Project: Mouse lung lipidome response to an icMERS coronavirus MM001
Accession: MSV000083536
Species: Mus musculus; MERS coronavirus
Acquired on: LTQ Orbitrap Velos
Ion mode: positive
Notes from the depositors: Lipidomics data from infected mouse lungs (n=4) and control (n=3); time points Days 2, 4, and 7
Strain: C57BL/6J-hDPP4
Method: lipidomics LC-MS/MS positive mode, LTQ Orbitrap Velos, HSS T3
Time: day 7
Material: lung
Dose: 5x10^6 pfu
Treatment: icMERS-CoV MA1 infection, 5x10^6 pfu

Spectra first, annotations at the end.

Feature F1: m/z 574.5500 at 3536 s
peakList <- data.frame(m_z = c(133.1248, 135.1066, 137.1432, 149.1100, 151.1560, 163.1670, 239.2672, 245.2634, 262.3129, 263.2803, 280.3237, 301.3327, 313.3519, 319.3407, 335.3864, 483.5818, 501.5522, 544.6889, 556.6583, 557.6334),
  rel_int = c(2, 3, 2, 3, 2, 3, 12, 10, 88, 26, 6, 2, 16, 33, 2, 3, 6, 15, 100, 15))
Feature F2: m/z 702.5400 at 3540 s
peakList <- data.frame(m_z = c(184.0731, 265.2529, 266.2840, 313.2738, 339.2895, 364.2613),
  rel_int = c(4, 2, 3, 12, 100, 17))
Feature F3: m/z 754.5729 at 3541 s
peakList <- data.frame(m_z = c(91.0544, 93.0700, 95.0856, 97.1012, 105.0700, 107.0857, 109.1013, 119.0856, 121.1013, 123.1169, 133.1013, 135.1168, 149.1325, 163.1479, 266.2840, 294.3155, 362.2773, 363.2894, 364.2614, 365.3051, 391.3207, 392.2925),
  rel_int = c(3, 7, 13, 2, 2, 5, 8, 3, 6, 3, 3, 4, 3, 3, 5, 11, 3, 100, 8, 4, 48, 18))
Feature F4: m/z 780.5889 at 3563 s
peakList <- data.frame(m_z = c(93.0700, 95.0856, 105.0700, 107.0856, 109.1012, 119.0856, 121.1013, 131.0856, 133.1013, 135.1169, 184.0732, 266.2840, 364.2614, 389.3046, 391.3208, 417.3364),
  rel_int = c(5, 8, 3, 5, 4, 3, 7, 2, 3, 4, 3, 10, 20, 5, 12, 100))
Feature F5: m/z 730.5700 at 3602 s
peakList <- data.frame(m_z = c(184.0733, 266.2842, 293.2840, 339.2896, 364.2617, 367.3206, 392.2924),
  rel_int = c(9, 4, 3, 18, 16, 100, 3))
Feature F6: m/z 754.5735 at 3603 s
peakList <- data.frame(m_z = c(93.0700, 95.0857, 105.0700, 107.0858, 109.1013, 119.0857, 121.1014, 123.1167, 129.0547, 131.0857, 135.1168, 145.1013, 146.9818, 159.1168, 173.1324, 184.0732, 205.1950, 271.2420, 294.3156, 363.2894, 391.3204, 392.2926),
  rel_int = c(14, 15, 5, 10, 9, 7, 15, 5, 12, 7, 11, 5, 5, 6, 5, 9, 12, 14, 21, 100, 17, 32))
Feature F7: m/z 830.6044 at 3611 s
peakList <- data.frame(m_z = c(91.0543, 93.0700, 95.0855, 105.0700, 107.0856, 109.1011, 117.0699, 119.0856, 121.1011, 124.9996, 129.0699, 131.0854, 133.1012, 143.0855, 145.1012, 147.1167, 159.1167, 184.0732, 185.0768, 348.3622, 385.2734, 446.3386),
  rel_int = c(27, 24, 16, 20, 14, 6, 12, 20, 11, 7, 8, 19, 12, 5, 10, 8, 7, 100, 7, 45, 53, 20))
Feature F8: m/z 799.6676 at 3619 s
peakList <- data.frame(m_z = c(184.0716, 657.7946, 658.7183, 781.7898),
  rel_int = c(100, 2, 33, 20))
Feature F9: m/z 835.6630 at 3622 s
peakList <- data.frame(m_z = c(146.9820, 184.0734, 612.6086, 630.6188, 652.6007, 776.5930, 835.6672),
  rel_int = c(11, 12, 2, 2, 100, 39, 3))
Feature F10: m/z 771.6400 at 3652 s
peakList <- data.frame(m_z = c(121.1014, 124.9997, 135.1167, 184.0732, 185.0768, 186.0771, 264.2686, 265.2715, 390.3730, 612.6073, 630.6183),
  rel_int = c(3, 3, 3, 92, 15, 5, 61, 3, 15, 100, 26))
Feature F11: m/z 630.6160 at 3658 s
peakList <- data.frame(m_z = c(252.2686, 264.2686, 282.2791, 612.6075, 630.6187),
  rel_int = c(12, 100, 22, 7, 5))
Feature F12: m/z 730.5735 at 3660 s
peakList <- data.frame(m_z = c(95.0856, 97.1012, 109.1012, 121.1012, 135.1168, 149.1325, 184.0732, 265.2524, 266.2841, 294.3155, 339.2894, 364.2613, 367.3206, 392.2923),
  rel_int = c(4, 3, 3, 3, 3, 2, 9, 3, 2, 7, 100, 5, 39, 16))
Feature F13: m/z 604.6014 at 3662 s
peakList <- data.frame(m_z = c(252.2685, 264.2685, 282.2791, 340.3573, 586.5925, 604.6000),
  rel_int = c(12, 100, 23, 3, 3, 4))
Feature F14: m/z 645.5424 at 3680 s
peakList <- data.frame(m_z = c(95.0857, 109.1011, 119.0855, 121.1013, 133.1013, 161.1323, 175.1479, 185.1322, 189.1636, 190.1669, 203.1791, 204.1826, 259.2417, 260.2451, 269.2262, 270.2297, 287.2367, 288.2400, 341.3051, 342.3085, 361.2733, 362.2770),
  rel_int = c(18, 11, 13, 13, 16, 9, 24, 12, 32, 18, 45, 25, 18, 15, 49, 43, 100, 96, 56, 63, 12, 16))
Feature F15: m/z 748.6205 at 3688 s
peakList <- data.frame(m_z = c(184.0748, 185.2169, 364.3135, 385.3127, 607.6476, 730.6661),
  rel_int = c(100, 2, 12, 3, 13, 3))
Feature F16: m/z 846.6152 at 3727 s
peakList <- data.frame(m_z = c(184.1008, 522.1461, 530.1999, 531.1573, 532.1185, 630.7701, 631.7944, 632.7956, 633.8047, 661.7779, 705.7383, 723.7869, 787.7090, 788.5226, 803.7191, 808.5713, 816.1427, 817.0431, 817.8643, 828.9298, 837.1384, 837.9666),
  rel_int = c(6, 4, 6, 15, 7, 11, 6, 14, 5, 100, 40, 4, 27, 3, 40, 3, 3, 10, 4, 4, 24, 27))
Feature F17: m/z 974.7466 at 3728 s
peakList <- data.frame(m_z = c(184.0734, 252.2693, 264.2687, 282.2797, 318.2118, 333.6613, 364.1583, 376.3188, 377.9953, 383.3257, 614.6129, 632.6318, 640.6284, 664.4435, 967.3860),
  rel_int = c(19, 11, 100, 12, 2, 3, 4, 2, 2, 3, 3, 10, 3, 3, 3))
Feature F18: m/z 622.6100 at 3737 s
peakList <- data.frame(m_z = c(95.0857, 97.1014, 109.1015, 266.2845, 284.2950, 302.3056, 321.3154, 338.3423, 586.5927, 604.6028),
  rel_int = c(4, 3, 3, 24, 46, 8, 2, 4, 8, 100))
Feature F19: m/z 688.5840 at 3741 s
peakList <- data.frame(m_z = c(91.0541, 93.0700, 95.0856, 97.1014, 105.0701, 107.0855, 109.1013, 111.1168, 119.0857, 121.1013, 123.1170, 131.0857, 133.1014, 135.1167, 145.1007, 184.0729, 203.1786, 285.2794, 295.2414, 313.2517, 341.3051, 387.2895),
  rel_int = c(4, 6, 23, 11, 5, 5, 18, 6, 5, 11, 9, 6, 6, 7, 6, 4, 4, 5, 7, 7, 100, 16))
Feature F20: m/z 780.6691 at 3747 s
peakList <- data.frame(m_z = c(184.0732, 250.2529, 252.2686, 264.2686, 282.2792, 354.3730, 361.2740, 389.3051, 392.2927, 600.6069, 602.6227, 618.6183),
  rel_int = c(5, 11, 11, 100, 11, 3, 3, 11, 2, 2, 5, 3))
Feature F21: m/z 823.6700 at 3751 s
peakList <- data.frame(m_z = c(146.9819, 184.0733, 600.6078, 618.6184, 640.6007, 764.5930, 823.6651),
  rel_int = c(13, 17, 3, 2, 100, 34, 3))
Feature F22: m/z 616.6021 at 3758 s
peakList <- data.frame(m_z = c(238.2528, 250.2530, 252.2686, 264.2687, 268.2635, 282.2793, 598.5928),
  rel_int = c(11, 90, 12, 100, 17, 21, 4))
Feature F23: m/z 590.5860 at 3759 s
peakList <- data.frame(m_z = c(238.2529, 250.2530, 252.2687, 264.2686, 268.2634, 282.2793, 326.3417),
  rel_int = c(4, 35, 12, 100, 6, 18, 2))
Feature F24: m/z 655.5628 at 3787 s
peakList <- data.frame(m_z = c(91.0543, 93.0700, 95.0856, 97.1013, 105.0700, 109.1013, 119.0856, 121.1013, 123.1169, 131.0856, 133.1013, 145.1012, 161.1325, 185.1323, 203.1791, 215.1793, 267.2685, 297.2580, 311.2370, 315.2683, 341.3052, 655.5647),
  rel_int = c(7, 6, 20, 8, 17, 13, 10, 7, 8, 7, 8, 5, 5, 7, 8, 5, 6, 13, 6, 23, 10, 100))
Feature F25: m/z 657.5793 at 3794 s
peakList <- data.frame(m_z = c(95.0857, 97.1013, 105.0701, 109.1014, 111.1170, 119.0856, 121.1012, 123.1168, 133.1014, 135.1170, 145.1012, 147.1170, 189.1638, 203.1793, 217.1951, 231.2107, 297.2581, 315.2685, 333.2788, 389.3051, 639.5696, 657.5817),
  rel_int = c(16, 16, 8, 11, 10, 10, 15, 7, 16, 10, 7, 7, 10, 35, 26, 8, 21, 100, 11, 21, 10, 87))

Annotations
F1 (574.5500): Unknown.
F2 (702.5400): C39H77NO7P+; most likely C39H76NO7P as [M+H]+. No structure assigned. Class: Glycerophospholipids.
Assigned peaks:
  313.2738: C19H37O3+
  339.2895: C21H39O3+
F3 (754.5729): The ion is C43H81NO7P+. Class: Glycerophospholipids.
Assigned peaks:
  93.0700: C7H9+
  95.0856: C7H11+
  107.0857: C8H11+
  109.1013: C8H13+
  121.1013: C9H13+
  135.1168: C10H15+
  266.2840: C18H36N+
  294.3155: C20H40N+
  363.2894: C23H39O3+
  365.3051: C23H41O3+
  391.3207: C25H43O3+
F4 (780.5889): The ion is C45H83NO7P+. Class: Glycerophospholipids.
Assigned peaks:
  93.0700: C7H9+
  95.0856: C7H11+
  107.0856: C8H11+
  109.1012: C8H13+
  121.1013: C9H13+
  135.1169: C10H15+
  266.2840: C18H36N+
  389.3046: C25H41O3+
  391.3208: C25H43O3+
  417.3364: C27H45O3+
F5 (730.5700): The ion is C41H81NO7P+. Class: Glycerophospholipids.
Assigned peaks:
  184.0733: C5H15NO4P+
  266.2842: C18H36N+
  339.2896: C21H39O3+
  367.3206: C23H43O3+
F6 (754.5735): The ion is C43H81NO7P+. Class: Glycerophospholipids.
Assigned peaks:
  93.0700: C7H9+
  95.0857: C7H11+
  105.0700: C8H9+
  107.0858: C8H11+
  109.1013: C8H13+
  119.0857: C9H11+
  121.1014: C9H13+
  123.1167: C9H15+
  129.0547: C6H9O3+
  131.0857: C10H11+
  135.1168: C10H15+
  145.1013: C11H13+
  159.1168: C12H15+
  173.1324: C13H17+
  184.0732: C5H15NO4P+
  205.1950: C15H25+
  271.2420: C20H31+
  294.3156: C20H40N+
  363.2894: C23H39O3+
  391.3204: C25H43O3+
F7 (830.6044): The ion is C49H85NO7P+. Class: Glycerophospholipids.
Assigned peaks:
  91.0543: C7H7+
  93.0700: C7H9+
  95.0855: C7H11+
  105.0700: C8H9+
  107.0856: C8H11+
  109.1011: C8H13+
  117.0699: C9H9+
  119.0856: C9H11+
  121.1011: C9H13+
  124.9996: C2H6O4P+
  129.0699: C10H9+
  131.0854: C10H11+
  133.1012: C10H13+
  143.0855: C11H11+
  145.1012: C11H13+
  147.1167: C11H15+
  159.1167: C12H15+
  184.0732: C5H15NO4P+
  348.3622: C24H46N+
  446.3386: C24H49NO4P+
F8 (799.6676): Level 3: SM 41:2;O2 | C46H91N2O6P | [M+H]+.
F9 (835.6630): C47H93N2NaO6P+; most likely C47H93N2O6P as [M+Na]+. No structure assigned. Class: Sphingolipids.
Assigned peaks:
  146.9820: C2H5NaO4P+
  776.5930: C44H84NNaO6P+
  835.6672: C47H93N2NaO6P+ (precursor)
F10 (771.6400): The ion is C44H88N2O6P+. Class: Organic phosphoric acids and derivatives.
Assigned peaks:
  184.0732: C5H15NO4P+
  264.2686: C18H34N+
  390.3730: C26H48NO+
  612.6073: C42H78NO+
  630.6183: C42H80NO2+
F11 (630.6160): Head-group and chain ions give ceramide: Cer 18:1;O2/24:1, C42H81NO3, [M+H-H2O]+.
Assigned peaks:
  252.2686: C17H34N+
  264.2686: C18H34N+
  282.2791: C18H36NO+
  612.6075: C42H78NO+
  630.6187: C42H80NO2+ (precursor)
F12 (730.5735): The ion is C41H81NO7P+. Class: Glycerophospholipids.
Assigned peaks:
  184.0732: C5H15NO4P+
  294.3155: C20H40N+
  339.2894: C21H39O3+
  367.3206: C23H43O3+
F13 (604.6014): [M+H-H2O]+ of Cer 18:1;O2/22:0, C40H79NO3 (rule-based lipid annotation).
Assigned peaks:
  252.2685: C17H34N+
  264.2685: C18H34N+
  282.2791: C18H36NO+
  604.6000: C40H78NO2+ (precursor)
F14 (645.5424): C41H73O5+; most likely C41H72O5 as [M+H]+. No structure assigned. Class: Glycerolipids.
Assigned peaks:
  95.0857: C7H11+
  109.1011: C8H13+
  119.0855: C9H11+
  121.1013: C9H13+
  133.1013: C10H13+
  161.1323: C12H17+
  175.1479: C13H19+
  185.1322: C14H17+
  189.1636: C14H21+
  203.1791: C15H23+
  259.2417: C19H31+
  269.2262: C20H29+
  287.2367: C20H31O+
  341.3051: C21H41O3+
  361.2733: C23H37O3+
F15 (748.6205): [M+H]+ of PC O-34:0, C42H86NO7P (rule-based lipid annotation).
F16 (846.6152): Unknown.
F17 (974.7466): C54H104NO13+; most likely C54H103NO13 as [M+H]+. No structure assigned. Class: Sphingolipids.
Assigned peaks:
  184.0734: C9H12O4+•
  252.2693: C17H34N+
  264.2687: C18H34N+
  282.2797: C18H36NO+
  364.1583: C15H26NO9+
  632.6318: C42H82NO2+
F18 (622.6100): C40H80NO3+; most likely C40H79NO3 as [M+H]+. No structure assigned. Class: Sphingolipids.
Assigned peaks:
  95.0857: C7H11+
  266.2845: C18H36N+
  284.2950: C18H38NO+
  302.3056: C18H40NO2+
  338.3423: C22H44NO+
  586.5927: C40H76NO+
  604.6028: C40H78NO2+
F19 (688.5840): Tentative: DG 18:0_22:5 (C43H74O5, [M+NH4]+). Compound class: diacylglycerol.
Assigned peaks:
  91.0541: C7H7+
  93.0700: C7H9+
  95.0856: C7H11+
  97.1014: C7H13+
  105.0701: C8H9+
  107.0855: C8H11+
  109.1013: C8H13+
  119.0857: C9H11+
  121.1013: C9H13+
  123.1170: C9H15+
  131.0857: C10H11+
  133.1014: C10H13+
  135.1167: C10H15+
  145.1007: C11H13+
  203.1786: C15H23+
  285.2794: C18H37O2+
  295.2414: C22H31+
  313.2517: C22H33O+
  341.3051: C21H41O3+
  387.2895: C25H39O3+
F20 (780.6691): C47H90NO7+; most likely C47H91NO8 as [M+H-H2O]+. No structure assigned. Class: Sphingolipids.
Assigned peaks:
  250.2529: C17H32N+
  252.2686: C17H34N+
  264.2686: C18H34N+
  282.2792: C18H36NO+
  389.3051: C25H41O3+
  602.6227: C41H80NO+
F21 (823.6700): C46H93N2NaO6P+; most likely C46H93N2O6P as [M+Na]+. No structure assigned. Class: Sphingolipids.
Assigned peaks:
  146.9819: C2H5NaO4P+
  764.5930: C43H84NNaO6P+
  823.6651: C46H93N2NaO6P+ (precursor)
F22 (616.6021): Cer 41:2;O2, C41H79NO3, [M+H-H2O]+; ceramide by its class-specific fragments.
Assigned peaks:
  238.2528: C16H32N+
  250.2530: C17H32N+
  252.2686: C17H34N+
  264.2687: C18H34N+
  268.2635: C17H34NO+
  282.2793: C18H36NO+
F23 (590.5860): Level 3: Cer 39:1;O2 | C39H77NO3 | [M+H-H2O]+.
Assigned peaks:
  238.2529: C16H32N+
  250.2530: C17H32N+
  252.2687: C17H34N+
  264.2686: C18H34N+
  268.2634: C17H34NO+
  282.2793: C18H36NO+
F24 (655.5628): C43H75O4+; most likely C43H76O5 as [M+H-H2O]+. No structure assigned. Class: Glycerolipids.
Assigned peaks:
  91.0543: C7H7+
  93.0700: C7H9+
  95.0856: C7H11+
  97.1013: C7H13+
  105.0700: C8H9+
  109.1013: C8H13+
  119.0856: C9H11+
  121.1013: C9H13+
  123.1169: C9H15+
  131.0856: C10H11+
  133.1013: C10H13+
  145.1012: C11H13+
  161.1325: C12H17+
  185.1323: C14H17+
  203.1791: C15H23+
  215.1793: C16H23+
  267.2685: C18H35O+
  297.2580: C22H33+
  311.2370: C22H31O+
  315.2683: C22H35O+
  341.3052: C21H41O3+
  655.5647: C43H75O4+ (precursor)
F25 (657.5793): The ion is C43H77O4+. Class: Glycerolipids.
Assigned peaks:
  95.0857: C7H11+
  97.1013: C7H13+
  105.0701: C8H9+
  109.1014: C8H13+
  111.1170: C8H15+
  119.0856: C9H11+
  121.1012: C9H13+
  123.1168: C9H15+
  133.1014: C10H13+
  135.1170: C10H15+
  145.1012: C11H13+
  147.1170: C11H15+
  189.1638: C14H21+
  203.1793: C15H23+
  217.1951: C16H25+
  231.2107: C17H27+
  297.2581: C22H33+
  315.2685: C22H35O+
  333.2788: C22H37O2+
  389.3051: C25H41O3+
  639.5696: C43H75O3+
  657.5817: C43H77O4+ (precursor)
